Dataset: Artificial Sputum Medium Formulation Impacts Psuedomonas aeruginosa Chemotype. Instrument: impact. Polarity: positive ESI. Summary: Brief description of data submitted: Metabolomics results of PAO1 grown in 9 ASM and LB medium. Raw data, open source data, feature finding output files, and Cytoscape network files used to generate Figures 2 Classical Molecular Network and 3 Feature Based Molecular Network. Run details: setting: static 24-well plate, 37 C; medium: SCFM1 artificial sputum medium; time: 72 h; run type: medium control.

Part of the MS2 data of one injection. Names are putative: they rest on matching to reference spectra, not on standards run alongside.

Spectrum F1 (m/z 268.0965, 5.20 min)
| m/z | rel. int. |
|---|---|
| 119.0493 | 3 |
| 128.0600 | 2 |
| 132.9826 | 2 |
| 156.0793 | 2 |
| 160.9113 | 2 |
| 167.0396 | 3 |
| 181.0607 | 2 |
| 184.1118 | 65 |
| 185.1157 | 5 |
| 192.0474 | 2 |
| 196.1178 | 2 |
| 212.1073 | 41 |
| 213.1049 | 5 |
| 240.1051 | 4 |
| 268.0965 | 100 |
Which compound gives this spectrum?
Composition C16H14NO3+; not identified further. Likely class: Coumarins and derivatives. Confidence 0.99.
Possible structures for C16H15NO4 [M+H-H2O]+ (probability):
  30% Coumarin 343, O=C(O)c1cc2cc3c4c(c2oc1=O)CCCN4CCC3
  70% none of these

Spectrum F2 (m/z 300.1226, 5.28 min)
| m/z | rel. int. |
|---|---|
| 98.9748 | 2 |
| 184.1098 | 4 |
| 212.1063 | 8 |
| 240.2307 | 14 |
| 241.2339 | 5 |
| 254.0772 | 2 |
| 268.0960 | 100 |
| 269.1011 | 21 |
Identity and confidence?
C17H18NO4+; most likely C17H17NO4 as [M+H]+. No structure assigned. Confidence 0.91.
Possible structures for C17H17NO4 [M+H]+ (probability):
  21% COC(=O)c1cc2cc3c4c(c2oc1=O)CCCN4CCC3 (in silico)
  79% none of these

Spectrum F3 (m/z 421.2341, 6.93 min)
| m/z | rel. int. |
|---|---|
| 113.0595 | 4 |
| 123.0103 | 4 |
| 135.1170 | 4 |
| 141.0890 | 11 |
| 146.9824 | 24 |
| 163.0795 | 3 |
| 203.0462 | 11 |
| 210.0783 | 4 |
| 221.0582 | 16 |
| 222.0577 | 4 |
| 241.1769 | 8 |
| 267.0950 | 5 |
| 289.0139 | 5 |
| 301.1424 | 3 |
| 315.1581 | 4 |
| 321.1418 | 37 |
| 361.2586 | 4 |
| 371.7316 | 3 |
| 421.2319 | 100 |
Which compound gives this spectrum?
Main product ions: 321.1418 C12H27NaO6P+, 146.9824 C2H5NaO4P+, 141.0890 C6H14NaO2+. Tentative: Tri(butoxyethyl)phosphate (C18H39O7P, [M+Na]+), CCCCOCCOP(=O)(OCCOCCCC)OCCOCCCC, or a close isomer.

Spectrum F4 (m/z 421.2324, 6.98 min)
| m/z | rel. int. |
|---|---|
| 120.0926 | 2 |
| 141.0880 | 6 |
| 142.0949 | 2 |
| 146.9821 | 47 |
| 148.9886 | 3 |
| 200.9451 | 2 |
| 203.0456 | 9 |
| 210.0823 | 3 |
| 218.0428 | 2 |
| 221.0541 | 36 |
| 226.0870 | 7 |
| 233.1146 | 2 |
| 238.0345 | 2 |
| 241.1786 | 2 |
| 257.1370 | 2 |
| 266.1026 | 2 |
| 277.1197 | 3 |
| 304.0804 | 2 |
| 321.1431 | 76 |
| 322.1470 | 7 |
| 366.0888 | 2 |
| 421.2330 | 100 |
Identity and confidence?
C18H39NaO7P+; most likely C18H39O7P as [M+Na]+. No structure assigned. Likely class: Organic phosphoric acids and derivatives. Confidence 0.98.
Possible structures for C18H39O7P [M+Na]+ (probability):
  17% Tri(butoxyethyl)phosphate, CCCCOCCOP(=O)(OCCOCCCC)OCCOCCCC
  83% none of these

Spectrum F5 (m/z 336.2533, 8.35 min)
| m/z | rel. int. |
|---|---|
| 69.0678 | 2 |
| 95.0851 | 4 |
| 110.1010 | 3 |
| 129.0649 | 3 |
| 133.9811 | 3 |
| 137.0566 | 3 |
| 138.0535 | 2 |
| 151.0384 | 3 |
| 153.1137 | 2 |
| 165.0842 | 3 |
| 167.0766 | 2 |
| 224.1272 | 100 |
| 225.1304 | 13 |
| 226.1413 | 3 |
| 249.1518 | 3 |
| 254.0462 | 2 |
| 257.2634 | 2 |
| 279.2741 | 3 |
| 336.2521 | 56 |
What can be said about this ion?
Composition C20H34NO3+; not identified further. Confidence 0.98.

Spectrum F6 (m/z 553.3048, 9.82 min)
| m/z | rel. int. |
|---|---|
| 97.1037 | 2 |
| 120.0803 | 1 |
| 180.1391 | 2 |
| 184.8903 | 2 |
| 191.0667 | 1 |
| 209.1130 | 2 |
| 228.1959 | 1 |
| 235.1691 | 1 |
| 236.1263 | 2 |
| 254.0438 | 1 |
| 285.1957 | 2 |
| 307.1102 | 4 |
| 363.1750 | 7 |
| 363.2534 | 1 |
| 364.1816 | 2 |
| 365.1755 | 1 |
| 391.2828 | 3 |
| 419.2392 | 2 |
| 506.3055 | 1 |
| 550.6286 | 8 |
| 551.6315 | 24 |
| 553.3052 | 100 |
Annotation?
No annotation.

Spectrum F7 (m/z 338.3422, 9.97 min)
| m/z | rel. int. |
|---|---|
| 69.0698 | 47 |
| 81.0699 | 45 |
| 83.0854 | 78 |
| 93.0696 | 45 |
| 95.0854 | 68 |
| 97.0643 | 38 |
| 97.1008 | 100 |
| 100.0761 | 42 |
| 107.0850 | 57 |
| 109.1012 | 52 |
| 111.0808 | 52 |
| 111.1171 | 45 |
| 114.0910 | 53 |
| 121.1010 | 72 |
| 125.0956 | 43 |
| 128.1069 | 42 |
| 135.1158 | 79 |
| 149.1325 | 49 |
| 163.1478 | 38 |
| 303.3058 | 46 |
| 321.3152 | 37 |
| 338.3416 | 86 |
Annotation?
C22H43NO, seen as [M+H]+: FA 22:1 amide. Belongs to fatty acid amide.

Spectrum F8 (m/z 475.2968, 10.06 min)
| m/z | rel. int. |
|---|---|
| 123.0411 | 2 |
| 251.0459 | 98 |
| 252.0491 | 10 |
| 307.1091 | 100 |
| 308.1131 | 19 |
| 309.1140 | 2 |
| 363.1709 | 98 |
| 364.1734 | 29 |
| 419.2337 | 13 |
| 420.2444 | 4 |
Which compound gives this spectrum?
Main product ions: 419.2337 C24H36O4P+, 363.1709 C20H28O4P+, 307.1091 C16H20O4P+, 251.0459 C12H12O4P+. C28H44O4P+; most likely C28H43O4P as [M+H]+. No structure assigned. Likely class: Organic phosphoric acids and derivatives. Confidence 0.90.
Possible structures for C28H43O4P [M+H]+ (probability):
  30% bis(2,4-ditert-butylphenyl) hydrogen phosphate, CC(C)(C)c1ccc(OP(=O)(O)Oc2ccc(C(C)(C)C)cc2C(C)(C)C)c(C(C)(C)C)c1
  7% bis(2,6-ditert-butylphenyl) hydrogen phosphate, CC(C)(C)c1cccc(C(C)(C)C)c1OP(=O)(O)Oc1c(C(C)(C)C)cccc1C(C)(C)C
  4% CC(C)(C)CC(C)(C)c1ccc(OP(=O)(O)Oc2ccc(C(C)(C)CC(C)(C)C)cc2)cc1
  3% bis(3,5-ditert-butylphenyl) hydrogen phosphate, CC(C)(C)c1cc(OP(=O)(O)Oc2cc(C(C)(C)C)cc(C(C)(C)C)c2)cc(C(C)(C)C)c1
  56% none of these

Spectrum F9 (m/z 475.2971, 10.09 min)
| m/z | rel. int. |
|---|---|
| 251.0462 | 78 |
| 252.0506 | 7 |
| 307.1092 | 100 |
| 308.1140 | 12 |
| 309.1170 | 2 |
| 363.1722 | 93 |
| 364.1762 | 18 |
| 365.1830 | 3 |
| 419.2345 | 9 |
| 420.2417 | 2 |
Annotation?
Main product ions: 363.1722 C20H28O4P+, 307.1092 C16H20O4P+. C28H44O4P+; most likely C28H43O4P as [M+H]+. No structure assigned. Likely class: Organic phosphoric acids and derivatives. Confidence 0.90.
Possible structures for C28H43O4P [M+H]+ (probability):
  30% bis(2,4-ditert-butylphenyl) hydrogen phosphate, CC(C)(C)c1ccc(OP(=O)(O)Oc2ccc(C(C)(C)C)cc2C(C)(C)C)c(C(C)(C)C)c1
  7% bis(2,6-ditert-butylphenyl) hydrogen phosphate, CC(C)(C)c1cccc(C(C)(C)C)c1OP(=O)(O)Oc1c(C(C)(C)C)cccc1C(C)(C)C
  4% CC(C)(C)CC(C)(C)c1ccc(OP(=O)(O)Oc2ccc(C(C)(C)CC(C)(C)C)cc2)cc1
  3% bis(3,5-ditert-butylphenyl) hydrogen phosphate, CC(C)(C)c1cc(OP(=O)(O)Oc2cc(C(C)(C)C)cc(C(C)(C)C)c2)cc(C(C)(C)C)c1
  56% none of these

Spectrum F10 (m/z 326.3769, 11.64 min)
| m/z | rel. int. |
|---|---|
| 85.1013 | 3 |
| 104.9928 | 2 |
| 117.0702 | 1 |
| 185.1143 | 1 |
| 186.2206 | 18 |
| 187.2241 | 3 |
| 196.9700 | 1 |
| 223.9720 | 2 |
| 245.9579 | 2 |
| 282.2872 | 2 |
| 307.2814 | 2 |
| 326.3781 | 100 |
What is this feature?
Didecyl-dimethylammonium, CCCCCCCCCC[N+](C)(C)CCCCCCCCCC or a close isomer (C22H48N, [M]+). Confidence 0.92.
Possible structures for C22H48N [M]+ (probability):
  92% Didecyl-dimethylammonium, CCCCCCCCCC[N+](C)(C)CCCCCCCCCC
  8% none of these

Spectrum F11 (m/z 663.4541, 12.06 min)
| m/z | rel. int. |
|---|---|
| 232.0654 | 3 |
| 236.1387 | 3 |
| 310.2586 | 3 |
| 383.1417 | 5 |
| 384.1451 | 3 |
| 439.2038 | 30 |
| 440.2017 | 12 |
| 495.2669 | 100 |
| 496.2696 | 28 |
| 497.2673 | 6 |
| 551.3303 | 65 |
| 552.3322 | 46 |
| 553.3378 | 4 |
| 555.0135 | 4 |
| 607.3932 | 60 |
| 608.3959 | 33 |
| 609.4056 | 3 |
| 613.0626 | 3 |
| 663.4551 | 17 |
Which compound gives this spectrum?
[M+H]+, C42H63O4P, CC(C)(C)c1ccc(OP(=O)(Oc2ccc(C(C)(C)C)cc2C(C)(C)C)Oc2ccc(C(C)(C)C)cc2C(C)(C)C)c(C(C)(C)C)c1, Tris(2,4-di-tert-butylphenyl)phosphate [level 2]. (Organic acids and derivatives / Organic phosphoric acids and derivatives)

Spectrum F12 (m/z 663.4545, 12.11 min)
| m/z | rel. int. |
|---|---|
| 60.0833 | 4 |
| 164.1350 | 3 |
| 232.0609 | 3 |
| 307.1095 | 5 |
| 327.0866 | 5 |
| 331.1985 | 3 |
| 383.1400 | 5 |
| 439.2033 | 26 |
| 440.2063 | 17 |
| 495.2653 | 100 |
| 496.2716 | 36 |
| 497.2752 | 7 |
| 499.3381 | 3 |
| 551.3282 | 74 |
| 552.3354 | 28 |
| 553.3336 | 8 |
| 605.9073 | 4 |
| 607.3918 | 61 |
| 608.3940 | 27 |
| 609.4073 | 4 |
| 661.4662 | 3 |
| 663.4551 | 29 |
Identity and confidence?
Assigned ions: 607.3918 C38H56O4P+, 551.3282 C34H48O4P+, 495.2653 C30H40O4P+, 439.2033 C26H32O4P+. Putatively Tris(2,4-di-tert-butylphenyl)phosphate (C42H63O4P, [M+H]+): c1c(C(C)(C)C)ccc(OP(=O)(Oc2ccc(C(C)(C)C)cc2C(C)(C)C)Oc2ccc(C(C)(C)C)cc2C(C)(C)C)c1C(C)(C)C. Belongs to Organic acids and derivatives > Organic phosphoric acids and derivatives.
